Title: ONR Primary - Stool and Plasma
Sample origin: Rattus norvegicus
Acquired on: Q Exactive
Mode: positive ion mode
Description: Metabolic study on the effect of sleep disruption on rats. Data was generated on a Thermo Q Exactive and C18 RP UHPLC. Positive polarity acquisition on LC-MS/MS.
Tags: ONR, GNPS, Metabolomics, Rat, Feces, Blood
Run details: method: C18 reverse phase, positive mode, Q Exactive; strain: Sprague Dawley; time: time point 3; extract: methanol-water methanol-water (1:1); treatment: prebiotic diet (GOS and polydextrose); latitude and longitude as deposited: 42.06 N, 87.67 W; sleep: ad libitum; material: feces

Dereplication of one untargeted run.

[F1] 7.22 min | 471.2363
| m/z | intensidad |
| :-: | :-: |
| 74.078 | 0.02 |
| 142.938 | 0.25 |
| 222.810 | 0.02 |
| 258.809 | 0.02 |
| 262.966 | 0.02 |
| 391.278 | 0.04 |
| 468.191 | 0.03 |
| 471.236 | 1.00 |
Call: No confident match or formula.

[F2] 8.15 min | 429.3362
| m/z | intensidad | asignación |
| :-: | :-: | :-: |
| 69.071 | 0.06 | C5H9+ |
| 97.102 | 0.05 | C7H13+ |
| 109.102 | 0.07 | C8H13+ |
| 135.080 | 0.06 | C9H11O+ |
| 151.076 | 0.32 | C9H11O2+ |
| 161.097 | 0.08 | C11H13O+ |
| 175.111 | 0.21 | C12H15O+ |
| 177.091 | 0.25 | C11H13O2+ |
| 189.127 | 0.16 | C13H17O+ |
| 191.106 | 1.00 | C12H15O2+ |
| 192.109 | 0.05 |  |
| 194.821 | 0.07 |  |
| 205.122 | 0.41 | C13H17O2+ |
| 347.776 | 0.05 |  |
| 429.337 | 0.13 | C28H45O3+ precursor |
Call: Ion formula C28H45O3+; adduct and structure open. Class: Prenol lipids. Estimated probability 1.00.
